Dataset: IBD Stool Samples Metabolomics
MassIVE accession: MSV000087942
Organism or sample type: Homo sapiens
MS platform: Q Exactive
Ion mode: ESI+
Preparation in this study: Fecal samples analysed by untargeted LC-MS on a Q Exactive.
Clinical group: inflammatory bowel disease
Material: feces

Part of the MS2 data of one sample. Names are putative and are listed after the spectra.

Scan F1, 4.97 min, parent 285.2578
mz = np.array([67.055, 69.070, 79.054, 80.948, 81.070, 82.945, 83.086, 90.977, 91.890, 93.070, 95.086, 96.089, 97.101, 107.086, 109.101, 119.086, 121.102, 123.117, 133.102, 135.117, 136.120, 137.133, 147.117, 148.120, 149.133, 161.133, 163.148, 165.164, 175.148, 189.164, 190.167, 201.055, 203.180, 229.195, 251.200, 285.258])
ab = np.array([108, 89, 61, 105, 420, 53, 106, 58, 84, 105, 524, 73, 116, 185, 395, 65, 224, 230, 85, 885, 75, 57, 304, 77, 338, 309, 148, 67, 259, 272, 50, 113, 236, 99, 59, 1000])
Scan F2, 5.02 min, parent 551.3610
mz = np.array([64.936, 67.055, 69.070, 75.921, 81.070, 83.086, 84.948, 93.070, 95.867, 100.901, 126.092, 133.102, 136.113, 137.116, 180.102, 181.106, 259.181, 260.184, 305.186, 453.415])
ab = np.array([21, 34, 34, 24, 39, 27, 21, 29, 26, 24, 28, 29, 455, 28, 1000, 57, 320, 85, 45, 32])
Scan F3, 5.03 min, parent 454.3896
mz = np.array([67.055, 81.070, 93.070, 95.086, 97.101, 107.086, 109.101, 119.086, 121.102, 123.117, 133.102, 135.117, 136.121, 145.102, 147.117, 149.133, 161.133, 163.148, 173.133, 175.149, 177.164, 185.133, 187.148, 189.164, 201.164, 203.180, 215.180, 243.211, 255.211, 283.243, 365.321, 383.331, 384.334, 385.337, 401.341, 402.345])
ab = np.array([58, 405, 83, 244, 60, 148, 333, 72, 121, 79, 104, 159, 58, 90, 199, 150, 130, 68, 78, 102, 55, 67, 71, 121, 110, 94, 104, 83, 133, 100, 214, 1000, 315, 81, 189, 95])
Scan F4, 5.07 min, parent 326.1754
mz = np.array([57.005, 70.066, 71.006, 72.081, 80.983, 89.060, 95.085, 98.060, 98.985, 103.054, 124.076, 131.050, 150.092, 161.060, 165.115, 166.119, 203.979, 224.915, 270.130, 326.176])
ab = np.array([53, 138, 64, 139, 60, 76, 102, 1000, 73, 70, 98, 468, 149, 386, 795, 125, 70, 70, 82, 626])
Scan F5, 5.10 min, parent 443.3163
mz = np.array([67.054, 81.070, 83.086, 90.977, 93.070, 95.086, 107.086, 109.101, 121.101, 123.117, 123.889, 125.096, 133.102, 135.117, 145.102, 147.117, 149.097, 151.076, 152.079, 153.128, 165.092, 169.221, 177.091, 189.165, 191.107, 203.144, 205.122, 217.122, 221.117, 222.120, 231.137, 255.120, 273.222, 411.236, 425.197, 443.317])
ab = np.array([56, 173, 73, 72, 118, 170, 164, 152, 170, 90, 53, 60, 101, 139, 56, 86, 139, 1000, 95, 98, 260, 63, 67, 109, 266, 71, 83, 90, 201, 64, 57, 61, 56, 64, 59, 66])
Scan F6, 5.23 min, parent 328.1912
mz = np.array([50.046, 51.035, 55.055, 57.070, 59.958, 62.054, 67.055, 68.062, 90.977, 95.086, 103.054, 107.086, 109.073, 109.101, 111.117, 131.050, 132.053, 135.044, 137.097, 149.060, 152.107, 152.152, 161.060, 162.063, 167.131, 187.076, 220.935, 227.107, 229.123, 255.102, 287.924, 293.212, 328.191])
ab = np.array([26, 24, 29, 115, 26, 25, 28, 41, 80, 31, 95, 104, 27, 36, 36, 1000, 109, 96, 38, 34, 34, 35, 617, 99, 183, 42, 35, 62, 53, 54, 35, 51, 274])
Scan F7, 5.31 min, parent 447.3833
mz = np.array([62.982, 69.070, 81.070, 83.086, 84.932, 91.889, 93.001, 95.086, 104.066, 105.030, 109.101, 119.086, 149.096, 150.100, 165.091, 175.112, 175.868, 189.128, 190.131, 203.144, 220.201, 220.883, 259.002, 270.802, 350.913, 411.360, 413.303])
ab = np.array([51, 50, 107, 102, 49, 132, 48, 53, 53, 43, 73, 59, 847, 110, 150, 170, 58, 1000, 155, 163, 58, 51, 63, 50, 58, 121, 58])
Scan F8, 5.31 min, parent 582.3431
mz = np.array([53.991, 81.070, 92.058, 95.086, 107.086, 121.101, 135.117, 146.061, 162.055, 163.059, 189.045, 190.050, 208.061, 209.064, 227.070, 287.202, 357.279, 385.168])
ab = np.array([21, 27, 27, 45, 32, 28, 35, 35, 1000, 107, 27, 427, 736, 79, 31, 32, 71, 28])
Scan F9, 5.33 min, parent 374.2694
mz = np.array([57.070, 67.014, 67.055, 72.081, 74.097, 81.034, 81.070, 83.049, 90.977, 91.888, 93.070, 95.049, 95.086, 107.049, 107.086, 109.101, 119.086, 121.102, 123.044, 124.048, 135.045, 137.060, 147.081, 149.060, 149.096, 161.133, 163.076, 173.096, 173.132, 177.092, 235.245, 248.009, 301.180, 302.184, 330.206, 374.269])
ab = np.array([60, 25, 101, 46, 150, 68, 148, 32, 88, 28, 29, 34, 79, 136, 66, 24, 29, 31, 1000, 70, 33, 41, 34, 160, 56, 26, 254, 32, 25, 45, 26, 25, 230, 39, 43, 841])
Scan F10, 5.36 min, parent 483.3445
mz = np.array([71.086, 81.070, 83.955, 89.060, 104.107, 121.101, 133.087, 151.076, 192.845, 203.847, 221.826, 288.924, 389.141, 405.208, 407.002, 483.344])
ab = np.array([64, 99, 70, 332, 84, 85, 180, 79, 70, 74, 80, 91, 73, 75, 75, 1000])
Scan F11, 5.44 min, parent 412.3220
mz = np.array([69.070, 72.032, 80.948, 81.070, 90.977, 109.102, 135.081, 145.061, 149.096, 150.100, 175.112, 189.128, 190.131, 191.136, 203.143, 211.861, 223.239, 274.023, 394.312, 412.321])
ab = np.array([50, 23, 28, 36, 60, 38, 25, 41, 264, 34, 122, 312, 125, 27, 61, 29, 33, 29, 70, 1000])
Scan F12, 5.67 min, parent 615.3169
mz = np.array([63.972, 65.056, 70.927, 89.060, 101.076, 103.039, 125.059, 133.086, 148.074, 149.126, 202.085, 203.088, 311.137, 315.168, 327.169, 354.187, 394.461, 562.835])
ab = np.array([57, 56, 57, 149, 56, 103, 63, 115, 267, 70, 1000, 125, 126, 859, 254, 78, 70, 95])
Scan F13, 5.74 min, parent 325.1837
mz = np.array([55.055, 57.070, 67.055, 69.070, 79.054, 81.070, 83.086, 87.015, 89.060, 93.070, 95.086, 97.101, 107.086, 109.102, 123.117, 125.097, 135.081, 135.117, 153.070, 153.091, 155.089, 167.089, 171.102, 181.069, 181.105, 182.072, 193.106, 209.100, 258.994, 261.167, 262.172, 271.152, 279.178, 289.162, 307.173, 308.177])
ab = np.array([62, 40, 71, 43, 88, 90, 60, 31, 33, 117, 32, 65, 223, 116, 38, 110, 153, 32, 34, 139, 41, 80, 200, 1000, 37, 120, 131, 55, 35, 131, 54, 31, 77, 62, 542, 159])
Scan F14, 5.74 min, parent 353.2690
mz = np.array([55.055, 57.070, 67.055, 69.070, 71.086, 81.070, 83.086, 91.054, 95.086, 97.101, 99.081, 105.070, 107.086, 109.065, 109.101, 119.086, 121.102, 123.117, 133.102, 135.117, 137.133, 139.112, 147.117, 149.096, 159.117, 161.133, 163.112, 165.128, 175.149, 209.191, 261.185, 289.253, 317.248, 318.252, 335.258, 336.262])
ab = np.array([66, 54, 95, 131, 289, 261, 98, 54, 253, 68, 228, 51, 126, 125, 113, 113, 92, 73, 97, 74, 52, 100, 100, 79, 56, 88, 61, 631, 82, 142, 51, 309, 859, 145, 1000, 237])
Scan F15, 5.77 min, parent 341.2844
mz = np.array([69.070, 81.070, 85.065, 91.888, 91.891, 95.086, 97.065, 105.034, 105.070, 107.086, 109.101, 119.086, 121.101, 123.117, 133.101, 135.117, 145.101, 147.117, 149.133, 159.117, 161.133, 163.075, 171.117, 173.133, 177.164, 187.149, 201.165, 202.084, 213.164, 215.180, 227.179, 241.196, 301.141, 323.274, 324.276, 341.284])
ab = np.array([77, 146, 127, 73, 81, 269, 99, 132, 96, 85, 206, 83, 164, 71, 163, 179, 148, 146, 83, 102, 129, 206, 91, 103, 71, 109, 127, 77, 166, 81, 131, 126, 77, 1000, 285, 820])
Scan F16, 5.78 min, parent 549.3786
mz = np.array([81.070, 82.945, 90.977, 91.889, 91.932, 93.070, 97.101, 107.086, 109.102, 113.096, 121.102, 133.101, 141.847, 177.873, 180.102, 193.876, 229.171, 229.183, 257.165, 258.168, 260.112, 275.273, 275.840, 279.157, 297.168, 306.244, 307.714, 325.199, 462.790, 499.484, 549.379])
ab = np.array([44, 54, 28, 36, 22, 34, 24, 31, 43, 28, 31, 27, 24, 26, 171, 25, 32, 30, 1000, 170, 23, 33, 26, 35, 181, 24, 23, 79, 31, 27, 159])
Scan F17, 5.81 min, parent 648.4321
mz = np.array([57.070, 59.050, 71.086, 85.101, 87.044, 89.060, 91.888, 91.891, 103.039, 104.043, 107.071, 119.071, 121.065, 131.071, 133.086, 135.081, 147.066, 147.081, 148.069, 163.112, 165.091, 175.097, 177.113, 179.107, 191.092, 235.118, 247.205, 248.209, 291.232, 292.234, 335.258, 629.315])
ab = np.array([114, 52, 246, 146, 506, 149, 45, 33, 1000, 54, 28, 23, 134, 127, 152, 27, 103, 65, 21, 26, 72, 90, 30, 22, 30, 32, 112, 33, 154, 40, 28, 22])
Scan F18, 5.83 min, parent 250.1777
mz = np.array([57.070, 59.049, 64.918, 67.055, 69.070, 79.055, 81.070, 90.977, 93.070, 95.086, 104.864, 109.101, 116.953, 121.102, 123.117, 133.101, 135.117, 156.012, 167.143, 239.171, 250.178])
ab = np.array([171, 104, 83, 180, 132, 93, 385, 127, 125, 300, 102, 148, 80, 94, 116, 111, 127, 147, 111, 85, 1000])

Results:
F1 (285.2578): Composition C21H33+; not identified further.
Possible structures (probability): pregnanediol, CC(O)C1CCC2C3CCC4CC(O)CCC4(C)C3CCC12C as [M+H-2H2O]+: 0.13; CC=C1CCC2C3CCC4CC(O)CCC4(C)C3CCC12C as [M+H-H2O]+: 0.03; none of these: 0.84
Assigned peaks: 67.055 C5H7+; 69.070 C5H9+; 79.054 C6H7+; 81.070 C6H9+; 83.086 C6H11+; 93.070 C7H9+; 95.086 C7H11+; 97.101 C7H13+; 107.086 C8H11+; 109.101 C8H13+; 119.086 C9H11+; 121.102 C9H13+; 123.117 C9H15+; 133.102 C10H13+; 135.117 C10H15+; 137.133 C10H17+; 147.117 C11H15+; 149.133 C11H17+; 161.133 C12H17+; 163.148 C12H19+; 165.164 C12H21+; 175.148 C13H19+; 189.164 C14H21+ (C7H12 lost); 203.180 C15H23+ (C6H10 lost); 229.195 C17H25+ (C4H8 lost); 285.258 precursor
F2 (551.3610): Unassigned.
F3 (454.3896): Ion C27H52NO4+, likely [M+NH4]+ of C27H48O4; structure open. Likely class: Steroids and steroid derivatives.
Assigned peaks: 67.055 C5H7+; 81.070 C6H9+; 93.070 C7H9+; 95.086 C7H11+; 97.101 C7H13+; 107.086 C8H11+; 109.101 C8H13+; 119.086 C9H11+; 121.102 C9H13+; 123.117 C9H15+; 133.102 C10H13+; 135.117 C10H15+; 145.102 C11H13+; 147.117 C11H15+; 149.133 C11H17+; 161.133 C12H17+; 163.148 C12H19+; 173.133 C13H17+; 175.149 C13H19+; 177.164 C13H21+; 185.133 C14H17+; 187.148 C14H19+; 189.164 C14H21+; 201.164 C15H21+; 203.180 C15H23+; 215.180 C16H23+; 243.211 C18H27+; 365.321 C27H41+ (H11NO4 lost); 383.331 C27H43O+ (H9NO3 lost); 401.341 C27H45O2+ (2 H2O + NH3 lost)
F4 (326.1754): Composition C20H24NO3+; not identified further. Likely class: Benzodioxoles.
Assigned peaks: 70.066 C4H8N+; 72.081 C4H10N+; 95.085 C7H11+; 98.060 C5H8NO+; 103.054 C8H7+; 124.076 C7H10NO+; 131.050 C9H7O+; 150.092 C9H12NO+; 161.060 C10H9O2+; 165.115 C10H15NO+•; 326.176 precursor
F5 (443.3163): Composition C28H43O4+; not identified further. Likely class: Prenol lipids.
Assigned peaks: 67.054 C5H7+; 81.070 C6H9+; 83.086 C6H11+; 93.070 C7H9+; 95.086 C7H11+; 107.086 C8H11+; 109.101 C8H13+; 121.101 C9H13+; 123.117 C9H15+; 125.096 C8H13O+; 133.102 C10H13+; 135.117 C10H15+; 145.102 C11H13+; 147.117 C11H15+; 149.097 C10H13O+; 151.076 C9H11O2+; 153.128 C10H17O+; 165.092 C10H13O2+; 177.091 C11H13O2+; 189.165 C14H21+; 191.107 C12H15O2+; 203.144 C14H19O+; 205.122 C13H17O2+; 217.122 C14H17O2+; 221.117 C13H17O3+; 273.222 C19H29O+; 443.317 precursor
F6 (328.1912): Composition C20H26NO3+; not identified further. Likely class: Benzodioxoles.
Assigned peaks: 57.070 C4H9+; 103.054 C8H7+; 107.086 C8H11+; 131.050 C9H7O+; 135.044 C8H7O2+; 161.060 C10H9O2+; 187.076 C12H11O2+; 227.107 C15H15O2+; 229.123 C15H17O2+ (C5H9NO lost); 255.102 C16H15O3+ (C4H11N lost); 328.191 precursor
F7 (447.3833): Ion C29H51O3+, likely [M+H]+ of C29H50O3; structure open. Likely class: Prenol lipids.
Possible structures for C29H50O3 [M+H]+ (probability): 13-hydroxy-alpha-tocopherol, Cc1c(C)c2c(c(C)c1O)CCC(C)(CCCC(C)CCCC(C)CCCC(C)CO)O2: 0.07; Cc1c(C)c2c(c(C)c1O)CCC(C)(CCCC(C)CCCC(C)CCCC(C)(C)O)O2: 0.05; Tocopherylquinone, CC1=C(C)C(=O)C(CCC(C)(O)CCCC(C)CCCC(C)CCCC(C)C)=C(C)C1=O: 0.03; none of these: 0.85
Assigned peaks: 69.070 C5H9+; 81.070 C6H9+; 83.086 C6H11+; 95.086 C7H11+; 109.101 C8H13+; 119.086 C9H11+; 149.096 C10H13O+; 165.091 C10H13O2+; 175.112 C12H15O+; 189.128 C13H17O+; 203.144 C14H19O+
F8 (582.3431): No confident match or formula.
F9 (374.2694): Ion C23H36NO3+, likely [M+H]+ of C23H35NO3; structure open. Likely class: Phenols.
Possible structures for C23H35NO3 [M+H]+ (probability): CC(C)CNC(=O)C=CC=CCCCCCCCCc1ccc(O)c(O)c1 (in silico): 0.20; none of these: 0.80
Assigned peaks: 57.070 C4H9+; 67.055 C5H7+; 72.081 C4H10N+; 74.097 C4H12N+; 81.034 C5H5O+; 81.070 C6H9+; 95.086 C7H11+; 107.049 C7H7O+; 107.086 C8H11+; 123.044 C7H7O2+; 137.060 C8H9O2+; 149.060 C9H9O2+; 149.096 C10H13O+; 163.076 C10H11O2+; 177.092 C11H13O2+; 301.180 C19H25O3+ (C4H11N lost); 330.206 C20H28NO3+ (C3H8 lost); 374.269 precursor
F10 (483.3445): Composition C29H48NaO4+; not identified further. Likely class: Prenol lipids. This ion alone may not settle the call.
Assigned peaks: 71.086 C5H11+; 81.070 C6H9+; 121.101 C9H13+; 151.076 C9H11O2+; 483.344 precursor
F11 (412.3220): Composition C27H42NO2+; not identified further.
Assigned peaks: 69.070 C5H9+; 81.070 C6H9+; 109.102 C8H13+; 135.081 C9H11O+; 149.096 C10H13O+; 175.112 C12H15O+; 189.128 C13H17O+; 203.143 C14H19O+; 394.312 C27H40NO+ (H2O lost); 412.321 precursor
F12 (615.3169): Ion C33H44N4NaO6+, likely [M+Na]+ of C33H44N4O6; structure open. Likely class: Tetrapyrroles and derivatives.
Possible structures for C33H44N4O6 [M+Na]+ (probability): C=CC1=C(C)C(Cc2[nH]c(CC3=C(CCC(=O)O)C(C)C(=CC4NC(=O)C(C)C4CC)N3)c(CCC(=O)O)c2C)NC1=O: 0.14; none of these: 0.86
Assigned peaks: 103.039 C4H7O3+; 148.074 C7H11NNaO+; 202.085 C10H13NNaO2+; 315.168 C16H24N2NaO3+; 327.169 C17H24N2NaO3+
F13 (325.1837): Composition C18H29O3S+; not identified further. Likely class: Organooxygen compounds.
Assigned peaks: 55.055 C4H7+; 57.070 C4H9+; 67.055 C5H7+; 69.070 C5H9+; 79.054 C6H7+; 81.070 C6H9+; 83.086 C6H11+; 93.070 C7H9+; 97.101 C7H13+; 107.086 C8H11+; 109.102 C8H13+; 125.097 C8H13O+; 135.081 C9H11O+; 153.091 C9H13O2+; 155.089 C9H15S+; 167.089 C10H15S+; 171.102 C9H15O3+; 181.069 C10H13OS+; 193.106 C12H17S+; 209.100 C12H17OS+; 261.167 C17H25S+ (CH2O2 + H2O lost); 279.178 C17H27OS+ (CH2O2 lost); 289.162 C18H25OS+ (2 H2O lost); 307.173 C18H27O2S+ (H2O lost)
F14 (353.2690): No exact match. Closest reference: FA 18:2;O ([M+H]+ 297.2424), shifted by +56.0262 (+C3H4O). Formula C21H36O4, [M+H]+. Treat the relationship as a lead only.
Assigned peaks: 55.055 C4H7+; 57.070 C4H9+; 67.055 C5H7+; 69.070 C5H9+; 71.086 C5H11+; 81.070 C6H9+; 83.086 C6H11+; 91.054 C7H7+; 95.086 C7H11+; 97.101 C7H13+; 99.081 C6H11O+; 105.070 C8H9+; 107.086 C8H11+; 109.101 C8H13+; 119.086 C9H11+; 121.102 C9H13+; 123.117 C9H15+; 133.102 C10H13+; 135.117 C10H15+; 137.133 C10H17+; 139.112 C9H15O+; 147.117 C11H15+; 149.096 C10H13O+; 161.133 C12H17+; 163.112 C11H15O+; 165.128 C11H17O+; 289.253 C20H33O+ (CH2O2 + H2O lost); 317.248 C21H33O2+ (2 H2O lost); 335.258 C21H35O3+ (H2O lost)
F15 (341.2844): Composition C24H37O+; not identified further. Likely class: Steroids and steroid derivatives.
Assigned peaks: 69.070 C5H9+; 81.070 C6H9+; 85.065 C5H9O+; 95.086 C7H11+; 97.065 C6H9O+; 105.034 C7H5O+; 105.070 C8H9+; 107.086 C8H11+; 109.101 C8H13+; 119.086 C9H11+; 121.101 C9H13+; 123.117 C9H15+; 133.101 C10H13+; 135.117 C10H15+; 145.101 C11H13+; 147.117 C11H15+; 149.133 C11H17+; 159.117 C12H15+; 161.133 C12H17+; 171.117 C13H15+; 173.133 C13H17+; 177.164 C13H21+; 187.149 C14H19+; 201.165 C15H21+; 213.164 C16H21+; 215.180 C16H23+; 227.179 C17H23+; 241.196 C18H25+; 323.274 C24H35+ (H2O lost); 341.284 precursor
F16 (549.3786): Unknown.
F17 (648.4321): Level 3: related to the [M+NH4]+ ion of Nonoxynol-9, CCCCCCCCCc1ccc(OCCOCCOCCOCCOCCOCCOCCOCCOCCO)cc1, with +O -H2 (+13.9793 Da). Ion C33H62NO11+, neutral C33H58O11. The scaffold is a hypothesis.
Assigned peaks: 57.070 C4H9+; 71.086 C5H11+; 85.101 C6H13+; 87.044 C4H7O2+; 89.060 C4H9O2+; 103.039 C4H7O3+; 107.071 C4H11O3+; 121.065 C8H9O+; 131.071 C6H11O3+; 133.086 C6H13O3+; 135.081 C9H11O+; 147.066 C6H11O4+; 147.081 C10H11O+; 163.112 C11H15O+; 165.091 C10H13O2+; 175.097 C8H15O4+; 177.113 C8H17O4+; 191.092 C8H15O5+; 235.118 C10H19O6+; 247.205 C17H27O+; 291.232 C19H31O2+; 335.258 C21H35O3+
F18 (250.1777): Composition C13H25NNaO2+; not identified further. This ion alone may not settle the call.
Assigned peaks: 57.070 C4H9+; 59.049 C3H7O+; 67.055 C5H7+; 69.070 C5H9+; 79.055 C6H7+; 81.070 C6H9+; 93.070 C7H9+; 95.086 C7H11+; 109.101 C8H13+; 121.102 C9H13+; 123.117 C9H15+; 133.101 C10H13+; 135.117 C10H15+; 167.143 C11H19O+ (C2H6NNaO lost); 250.178 precursor
